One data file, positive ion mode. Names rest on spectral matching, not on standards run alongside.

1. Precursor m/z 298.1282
peak 87.029 / 9 | peak 103.056 / 7 | peak 120.081 / 25 C8H10N+ (loss of C6H10O6) | peak 128.060 / 4 | peak 130.047 / 4 | peak 130.064 / 5 C9H8N+ (loss of C5H12O6) | peak 131.055 / 21 | peak 132.080 / 26 C9H10N+ (loss of C5H10O6) | peak 134.098 / 4 | peak 144.080 / 14 C10H10N+ (loss of C4H10O6) | peak 145.062 / 4 | peak 153.066 / 4 | peak 156.079 / 4 | peak 162.088 / 9 | peak 178.085 / 5 C10H12NO2+ (loss of C4H8O4) | peak 190.082 / 3 | peak 198.093 / 5 | peak 216.099 / 10 C13H14NO2+ (loss of CH6O4) | peak 217.108 / 5 | peak 234.113 / 56 C13H16NO3+ (loss of CH2O2 + H2O) | peak 235.115 / 6 | peak 244.104 / 6 | peak 252.123 / 11 C13H18NO4+ (loss of CH2O2) | peak 262.060 / 4 | peak 262.107 / 42 C14H16NO4+ (loss of 2 H2O) | peak 263.106 / 18 | peak 280.118 / 100 C14H18NO5+ (loss of H2O) | peak 281.120 / 23
What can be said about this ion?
Ion C14H20NO6+, likely [M+H]+ of C14H19NO6; structure open. (p = 0.94). Observed at 34 s.
Ranked candidates for C14H19NO6 [M+H]+: O=C(O)C(Cc1ccccc1)NCC1(O)OCC(O)C1O, p=0.24 | O=C(O)C(Cc1ccccc1)NCC(=O)C(O)C(O)CO, p=0.19 | not listed, p=0.57

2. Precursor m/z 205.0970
peak 115.054 / 3 C9H7+ (loss of C2H6N2O2) | peak 117.064 / 3 C4H9N2O2+ (loss of C7H4) | peak 118.064 / 20 C8H8N+ (loss of C3H5NO2) | peak 122.096 / 2 | peak 130.065 / 6 C9H8N+ (loss of C2H5NO2) | peak 132.080 / 4 C9H10N+ (loss of C2H3NO2) | peak 142.067 / 3 | peak 143.071 / 10 | peak 144.081 / 16 C10H10N+ (loss of CH3NO2) | peak 146.059 / 34 C9H8NO+ (loss of C2H5NO) | peak 147.069 / 2 | peak 159.090 / 5 C10H11N2+ (loss of CH2O2) | peak 160.083 / 3 | peak 170.060 / 3 C11H8NO+ (loss of H2O + NH3) | peak 187.064 / 3 | peak 188.070 / 100 C11H10NO2+ (loss of NH3) | peak 189.078 / 5 | peak 205.098 / 3 precursor
Best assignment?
Level 2: Tryptophan | C11H12N2O2 | [M+H]+ | NC(Cc1c[nH]c2ccccc12)C(=O)O Alternative with the same formula: O=C(O)CNCc1c[nH]c2ccccc12. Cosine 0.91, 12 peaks. Observed at 49 s.

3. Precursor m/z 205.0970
peak 118.064 / 5 C8H8N+ (loss of C3H5NO2) | peak 132.079 / 4 | peak 142.064 / 2 | peak 144.079 / 4 C10H10N+ (loss of CH3NO2) | peak 146.059 / 13 C9H8NO+ (loss of C2H5NO) | peak 159.090 / 3 C10H11N2+ (loss of CH2O2) | peak 170.058 / 2 C11H8NO+ (loss of H2O + NH3) | peak 188.070 / 100 C11H10NO2+ (loss of NH3) | peak 189.073 / 10 | peak 190.075 / 2 | peak 205.098 / 7 precursor
What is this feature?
Level 2: Tryptophan | C11H12N2O2 | [M+H]+ | NC(Cc1c[nH]c2ccccc12)C(=O)O Ambiguous: O=C(O)CNCc1c[nH]c2ccccc12 fits too. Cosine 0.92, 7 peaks. Observed at 50 s.

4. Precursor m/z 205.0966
peak 118.065 / 8 C8H8N+ (loss of C3H5NO2) | peak 132.079 / 4 C9H10N+ (loss of C2H3NO2) | peak 144.078 / 5 | peak 146.059 / 15 C9H8NO+ (loss of C2H5NO) | peak 147.062 / 2 | peak 159.091 / 5 C10H11N2+ (loss of CH2O2) | peak 170.061 / 2 | peak 188.070 / 100 C11H10NO2+ (loss of NH3) | peak 189.073 / 12 | peak 205.098 / 6 precursor
Annotation?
[M+H]+ of Tryptophan (C11H12N2O2); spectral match. NC(Cc1c[nH]c2ccccc12)C(=O)O The spectrum does not separate it from O=C(O)CNCc1c[nH]c2ccccc12. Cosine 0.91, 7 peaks. Observed at 51 s.

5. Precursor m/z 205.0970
peak 118.064 / 9 C8H8N+ (loss of C3H5NO2) | peak 132.079 / 4 C9H10N+ (loss of C2H3NO2) | peak 143.073 / 3 | peak 144.081 / 6 C10H10N+ (loss of CH3NO2) | peak 146.060 / 20 C9H8NO+ (loss of C2H5NO) | peak 159.092 / 5 | peak 170.060 / 2 C11H8NO+ (loss of H2O + NH3) | peak 188.070 / 100 C11H10NO2+ (loss of NH3) | peak 189.073 / 13 | peak 205.096 / 5 precursor
Annotation?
Putatively Tryptophan (C11H12N2O2, [M+H]+): NC(Cc1c[nH]c2ccccc12)C(=O)O Could also be O=C(O)CNCc1c[nH]c2ccccc12. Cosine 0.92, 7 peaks. Observed at 52 s.

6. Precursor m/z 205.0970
peak 118.064 / 14 C8H8N+ (loss of C3H5NO2) | peak 130.065 / 3 C9H8N+ (loss of C2H5NO2) | peak 132.081 / 10 C9H10N+ (loss of C2H3NO2) | peak 142.066 / 5 C10H8N+ (loss of CH5NO2) | peak 143.070 / 7 | peak 144.080 / 11 C10H10N+ (loss of CH3NO2) | peak 146.059 / 37 C9H8NO+ (loss of C2H5NO) | peak 147.062 / 3 | peak 159.091 / 10 C10H11N2+ (loss of CH2O2) | peak 170.059 / 5 C11H8NO+ (loss of H2O + NH3) | peak 188.070 / 100 C11H10NO2+ (loss of NH3) | peak 189.073 / 9 | peak 205.097 / 5 precursor
What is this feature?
Neutral formula C11H12N2O2 ([M+H]+); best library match Tryptophan, SMILES NC(Cc1c[nH]c2ccccc12)C(=O)O. Ambiguous: O=C(O)CNCc1c[nH]c2ccccc12 fits too. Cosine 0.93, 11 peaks. Observed at 53 s.

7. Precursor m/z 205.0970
peak 115.054 / 5 C9H7+ (loss of C2H6N2O2) | peak 117.056 / 4 | peak 118.064 / 19 C8H8N+ (loss of C3H5NO2) | peak 119.068 / 3 | peak 130.063 / 3 | peak 132.080 / 10 C9H10N+ (loss of C2H3NO2) | peak 142.064 / 4 C10H8N+ (loss of CH5NO2) | peak 143.073 / 7 | peak 144.079 / 11 C10H10N+ (loss of CH3NO2) | peak 146.059 / 29 C9H8NO+ (loss of C2H5NO) | peak 147.065 / 2 | peak 159.091 / 5 C10H11N2+ (loss of CH2O2) | peak 170.058 / 3 C11H8NO+ (loss of H2O + NH3) | peak 188.070 / 100 C11H10NO2+ (loss of NH3) | peak 189.072 / 7 | peak 205.097 / 4 precursor
Annotation?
Putatively Tryptophan (C11H12N2O2, [M+H]+): NC(Cc1c[nH]c2ccccc12)C(=O)O Ambiguous: O=C(O)CNCc1c[nH]c2ccccc12 fits too. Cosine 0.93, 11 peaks. Observed at 53 s.

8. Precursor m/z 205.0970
peak 115.053 / 3 C9H7+ (loss of C2H6N2O2) | peak 117.068 / 3 C9H9+ (loss of C2H4N2O2) | peak 118.064 / 17 C8H8N+ (loss of C3H5NO2) | peak 130.064 / 4 C9H8N+ (loss of C2H5NO2) | peak 132.080 / 7 C9H10N+ (loss of C2H3NO2) | peak 142.064 / 2 C10H8N+ (loss of CH5NO2) | peak 143.074 / 6 | peak 144.080 / 10 C10H10N+ (loss of CH3NO2) | peak 146.060 / 42 C9H8NO+ (loss of C2H5NO) | peak 147.063 / 4 | peak 159.091 / 12 C10H11N2+ (loss of CH2O2) | peak 170.061 / 3 | peak 188.070 / 100 C11H10NO2+ (loss of NH3) | peak 189.073 / 8 | peak 205.099 / 6
Annotation?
Putatively Tryptophan (C11H12N2O2, [M+H]+): NC(Cc1c[nH]c2ccccc12)C(=O)O The isomer O=C(O)CNCc1c[nH]c2ccccc12 fits about as well. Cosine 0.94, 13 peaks. Observed at 54 s.

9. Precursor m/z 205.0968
peak 91.054 / 2 C7H7+ (loss of C4H6N2O2) | peak 115.054 / 5 C9H7+ (loss of C2H6N2O2) | peak 117.057 / 5 | peak 118.064 / 23 C8H8N+ (*c1c[nH]c2ccccc12) | peak 130.064 / 2 C9H8N+ indolylmethyl (quinolinium) | peak 132.080 / 7 C9H10N+ (*Cc1c[nH]c2ccccc12) | peak 142.065 / 4 C10H8N+ (loss of CH5NO2) | peak 143.073 / 10 C10H9N+• | peak 144.080 / 16 C10H10N+ (loss of CH3NO2) | peak 146.059 / 33 C9H8NO+ (loss of C2H5NO) | peak 147.063 / 4 | peak 159.089 / 8 | peak 170.061 / 4 C11H8NO+ (loss of H2O + NH3) | peak 188.070 / 100 C11H10NO2+ (loss of NH3) | peak 189.074 / 16 | peak 205.098 / 4 precursor
Best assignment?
Level 2: Tryptophan | C11H12N2O2 | [M+H]+ | NC(Cc1c[nH]c2ccccc12)C(=O)O. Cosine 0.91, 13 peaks. Observed at 55 s.

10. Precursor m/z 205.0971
peak 115.055 / 3 C9H7+ (loss of C2H6N2O2) | peak 117.060 / 3 | peak 118.065 / 16 C8H8N+ (loss of C3H5NO2) | peak 130.064 / 3 C9H8N+ (loss of C2H5NO2) | peak 132.080 / 10 C9H10N+ (loss of C2H3NO2) | peak 142.064 / 6 C10H8N+ (loss of CH5NO2) | peak 143.071 / 8 | peak 144.079 / 9 C10H10N+ (loss of CH3NO2) | peak 146.059 / 37 C9H8NO+ (loss of C2H5NO) | peak 147.061 / 3 | peak 159.090 / 9 C10H11N2+ (loss of CH2O2) | peak 160.078 / 2 | peak 170.059 / 6 C11H8NO+ (loss of H2O + NH3) | peak 188.070 / 100 C11H10NO2+ (loss of NH3) | peak 189.076 / 6 | peak 205.098 / 3 precursor
Best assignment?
Level 2: Tryptophan | C11H12N2O2 | [M+H]+ | OC(=O)C(N)Cc1c[nH]c2ccccc12 Could also be O=C(O)CNCc1c[nH]c2ccccc12. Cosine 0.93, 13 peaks. Observed at 55 s.

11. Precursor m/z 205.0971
peak 91.051 / 3 | peak 115.055 / 6 | peak 117.061 / 4 | peak 118.063 / 20 | peak 128.047 / 2 | peak 130.063 / 5 | peak 132.083 / 6 | peak 142.061 / 3 | peak 143.073 / 11 C10H9N+• | peak 144.046 / 2 | peak 144.078 / 10 | peak 146.061 / 31 C9H8NO+ (loss of C2H5NO) | peak 159.092 / 14 C10H11N2+ tryptophan immonium | peak 160.078 / 2 | peak 161.060 / 2 | peak 170.061 / 4 | peak 188.071 / 100 C11H10NO2+ (loss of NH3) | peak 189.073 / 9 | peak 190.077 / 4 | peak 205.099 / 8
Best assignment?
[M+H]+ of Tryptophan (C11H12N2O2); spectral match. NC(Cc1c[nH]c2ccccc12)C(=O)O. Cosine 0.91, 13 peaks. Observed at 57 s.

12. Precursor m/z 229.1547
peak 86.097 / 49 C5H12N+ (loss of C6H9NO3) | peak 105.031 / 9 | peak 116.070 / 51 C5H10NO2+ (loss of C6H11NO) | peak 117.070 / 4 C9H9+ (loss of C2H12N2O3) | peak 128.951 / 7 | peak 135.054 / 6 | peak 168.077 / 6 C9H12O3+• | peak 182.011 / 8 | peak 183.110 / 14 | peak 186.054 / 10 | peak 187.091 / 10 | peak 193.101 / 11 | peak 200.935 / 4 | peak 203.028 / 5 | peak 204.941 / 4 | peak 204.961 / 7 | peak 205.012 / 7 | peak 205.074 / 9 | peak 213.099 / 5 | peak 229.153 / 100 precursor
Best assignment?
Ion C11H21N2O3+, likely [M+H]+ of C11H20N2O3; structure open. (p = 0.91). Observed at 57 s.
Ranked candidates for C11H20N2O3 [M+H]+: H-Ile-Pro-OH, CCC(C)C(N)C(=O)N1CCCC1C(=O)O, p=0.13 | Leucylproline, CC(C)CC(N)C(=O)N1CCCC1C(=O)O, p=0.09 | not listed, p=0.78

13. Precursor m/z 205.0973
peak 115.053 / 7 C9H7+ (loss of C2H6N2O2) | peak 118.065 / 25 C8H8N+ (loss of C3H5NO2) | peak 127.053 / 5 | peak 128.944 / 4 | peak 132.032 / 4 | peak 132.054 / 3 | peak 132.082 / 13 | peak 133.997 / 5 | peak 142.063 / 6 C10H8N+ (loss of CH5NO2) | peak 143.070 / 4 | peak 144.081 / 13 C10H10N+ (loss of CH3NO2) | peak 145.083 / 6 | peak 146.060 / 33 C9H8NO+ (loss of C2H5NO) | peak 152.079 / 3 | peak 159.093 / 8 | peak 172.958 / 4 | peak 187.095 / 3 | peak 188.015 / 3 | peak 188.072 / 100 | peak 189.074 / 5
Which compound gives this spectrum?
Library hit: Tryptophan; C11H12N2O2; [M+H]+; NC(Cc1c[nH]c2ccccc12)C(=O)O. Alternative with the same formula: O=C(O)CNCc1c[nH]c2ccccc12. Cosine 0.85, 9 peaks. Observed at 58 s.

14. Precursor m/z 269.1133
peak 84.077 / 9 | peak 133.106 / 6 | peak 134.061 / 4 | peak 134.098 / 43 | peak 135.099 / 6 | peak 161.104 / 31 | peak 162.109 / 14 | peak 169.995 / 6 | peak 178.087 / 53 C10H12NO2+ (loss of C2H5NO3) | peak 179.092 / 12 | peak 185.037 / 5 | peak 189.132 / 7 | peak 192.962 / 5 | peak 197.130 / 21 | peak 205.098 / 84 C11H13N2O2+ (loss of CH2O2 + H2O) | peak 206.104 / 12 C11H14N2O2+• | peak 223.078 / 7 | peak 223.106 / 35 C11H15N2O3+ (loss of CH2O2) | peak 224.105 / 5 | peak 225.036 / 4 | peak 225.122 / 20 C11H17N2O3+ (loss of CO2) | peak 240.748 / 11 | peak 242.983 / 5 | peak 243.052 / 5 | peak 254.128 / 6 | peak 267.114 / 5 | peak 267.269 / 5 | peak 269.112 / 100 precursor
Annotation?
Ion C12H17N2O5+, likely [M+H]+ of C12H16N2O5; structure open. (p = 0.95). Observed at 113 s.
Ranked candidates for C12H16N2O5 [M+H]+: NC(CCCCn1c(C=O)ccc1C(=O)O)C(=O)O (in silico), p=0.18 | not listed, p=0.82

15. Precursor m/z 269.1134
peak 84.080 / 10 C5H10N+ (loss of C7H7NO5) | peak 97.098 / 6 | peak 133.086 / 13 C6H13O3+ (loss of C6H4N2O2) | peak 134.095 / 37 C9H12N+ (loss of C3H5NO5) | peak 149.107 / 6 C9H13N2+ (loss of C3H4O5) | peak 155.059 / 6 C10H7N2+ (loss of C2H10O5) | peak 160.076 / 12 C10H10NO+ (loss of C2H7NO4) | peak 161.106 / 22 C10H13N2+ (loss of C2H4O5) | peak 162.052 / 5 | peak 162.092 / 12 | peak 178.083 / 92 | peak 179.090 / 8 | peak 179.119 / 7 | peak 197.129 / 34 C10H17N2O2+ (loss of C2O3) | peak 204.968 / 5 | peak 205.019 / 7 | peak 205.097 / 100 C11H13N2O2+ (loss of CH2O2 + H2O) | peak 206.105 / 12 C11H14N2O2+• | peak 210.111 / 5 C11H16NO3+ (loss of CHNO2) | peak 215.003 / 5 | peak 218.983 / 5 | peak 223.107 / 23 C11H15N2O3+ (loss of CH2O2) | peak 225.124 / 26 | peak 228.012 / 6 | peak 249.247 / 8 | peak 251.124 / 11 | peak 254.050 / 7 | peak 269.111 / 87 precursor
Identity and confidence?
Ion C12H17N2O5+, likely [M+H]+ of C12H16N2O5; structure open. (p = 0.95). Observed at 115 s.
Ranked candidates for C12H16N2O5 [M+H]+: NC(CCCCn1c(C=O)ccc1C(=O)O)C(=O)O (in silico), p=0.18 | not listed, p=0.82

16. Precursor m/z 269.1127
peak 108.047 / 3 | peak 121.976 / 5 | peak 128.961 / 3 | peak 132.078 / 7 | peak 134.096 / 37 C9H12N+ (loss of C3H5NO5) | peak 136.098 / 6 | peak 158.085 / 5 | peak 160.075 / 5 C10H10NO+ (loss of C2H7NO4) | peak 161.107 / 54 C10H13N2+ (loss of C2H4O5) | peak 167.019 / 6 | peak 171.035 / 7 | peak 173.131 / 6 | peak 178.086 / 52 C10H12NO2+ (loss of C2H5NO3) | peak 193.120 / 7 | peak 197.126 / 14 C10H17N2O2+ (loss of C2O3) | peak 205.097 / 100 C11H13N2O2+ (loss of CH2O2 + H2O) | peak 206.099 / 18 | peak 211.999 / 4 | peak 216.926 / 5 | peak 220.094 / 8 | peak 223.107 / 21 C11H15N2O3+ (loss of CH2O2) | peak 225.113 / 19 | peak 235.011 / 3 | peak 236.986 / 10 | peak 237.023 / 7 | peak 246.942 / 6 | peak 259.111 / 4
Which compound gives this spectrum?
Ion C12H17N2O5+, likely [M+H]+ of C12H16N2O5; structure open. Likely class: Carboxylic acids and derivatives. (p = 0.94). Observed at 118 s.
Ranked candidates for C12H16N2O5 [M+H]+: NC(CCCCn1c(C=O)ccc1C(=O)O)C(=O)O (in silico), p=0.18 | not listed, p=0.82

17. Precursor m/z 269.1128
peak 81.027 / 4 | peak 81.067 / 5 | peak 118.069 / 6 | peak 134.095 / 8 C9H12N+ (loss of C3H5NO5) | peak 135.100 / 7 | peak 146.085 / 5 | peak 161.113 / 8 | peak 177.100 / 4 C10H13N2O+ (loss of C2H4O4) | peak 178.055 / 5 | peak 178.086 / 37 C10H12NO2+ (loss of C2H5NO3) | peak 179.088 / 9 | peak 179.120 / 5 | peak 182.997 / 4 | peak 183.117 / 5 | peak 197.122 / 10 | peak 200.048 / 3 | peak 205.095 / 60 C11H13N2O2+ (loss of CH2O2 + H2O) | peak 206.098 / 12 | peak 207.098 / 4 | peak 209.114 / 3 | peak 223.106 / 34 C11H15N2O3+ (loss of CH2O2) | peak 225.124 / 16 | peak 233.101 / 6 | peak 256.086 / 6 | peak 266.022 / 3 | peak 266.128 / 3 | peak 267.121 / 4 | peak 269.112 / 100 precursor
Annotation?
Ion C12H17N2O5+, likely [M+H]+ of C12H16N2O5; structure open. (p = 0.90). Observed at 118 s.

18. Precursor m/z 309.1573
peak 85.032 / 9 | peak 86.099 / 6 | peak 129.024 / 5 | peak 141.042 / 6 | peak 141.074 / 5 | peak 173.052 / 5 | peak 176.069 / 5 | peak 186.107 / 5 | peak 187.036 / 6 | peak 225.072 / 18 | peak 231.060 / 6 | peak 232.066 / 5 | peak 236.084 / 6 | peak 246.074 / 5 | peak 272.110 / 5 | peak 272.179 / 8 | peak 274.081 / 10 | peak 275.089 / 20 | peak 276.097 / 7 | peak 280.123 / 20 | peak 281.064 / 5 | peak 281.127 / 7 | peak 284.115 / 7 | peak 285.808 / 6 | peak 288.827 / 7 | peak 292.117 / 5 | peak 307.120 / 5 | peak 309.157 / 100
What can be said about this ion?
Unassigned. Observed at 127 s.

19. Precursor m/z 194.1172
peak 80.041 / 12 | peak 107.021 / 15 | peak 120.080 / 100 C8H10N+ (loss of C3H6O2) | peak 136.077 / 9 | peak 151.059 / 9 | peak 177.021 / 10 | peak 178.159 / 10 | peak 194.115 / 37 precursor
Which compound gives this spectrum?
Ion C11H16NO2+, likely [M+H]+ of C11H15NO2; structure open. (p = 0.95). Observed at 145 s.
Ranked candidates for C11H15NO2 [M+H]+: Ethyl L-phenylalanate, CCOC(=O)C(N)Cc1ccccc1, p=0.07 | COCCc1ccc(NC(C)=O)cc1 (in silico), p=0.04 | not listed, p=0.89

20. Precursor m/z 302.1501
peak 114.054 / 11 | peak 115.058 / 5 | peak 116.070 / 11 | peak 130.065 / 6 | peak 132.078 / 33 | peak 142.066 / 5 | peak 143.115 / 8 | peak 144.076 / 8 C5H10N3O2+ (loss of C11H10O) | peak 156.999 / 5 | peak 159.091 / 71 C10H11N2+ (loss of C6H9NO3) | peak 160.075 / 8 | peak 160.091 / 15 | peak 170.059 / 18 C11H8NO+ (loss of C5H12N2O2) | peak 171.074 / 7 | peak 171.110 / 5 | peak 193.140 / 9 | peak 240.123 / 6 | peak 243.126 / 7 | peak 246.120 / 5 | peak 256.176 / 5 | peak 257.127 / 7 C15H17N2O2+ (loss of CH3NO) | peak 269.172 / 5 | peak 282.126 / 5 | peak 285.121 / 100 C16H17N2O3+ (loss of NH3) | peak 286.130 / 31 | peak 300.136 / 8 | peak 300.197 / 8 | peak 302.151 / 60 precursor
What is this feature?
Tentative: trp-pro (C16H19N3O3, [M+H]+), [nH]1cc(CC(N)C(=O)N2CCCC2C(=O)O)c2ccccc12, or a close isomer. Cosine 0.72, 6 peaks. Observed at 145 s.

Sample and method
Organism: Homo sapiens
Acquired on: maXis
Study design: Fecal samples from a twin cohort were analysed by untargeted LC-MS to find non-invasive biomarkers of disease severity in non-alcoholic fatty liver disease. Healthy participants are compared with people with liver cirrhosis.
Clinical group: healthy
Material: feces
Method: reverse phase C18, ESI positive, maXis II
Extract: methanol-water (1:1)
Study: twin study
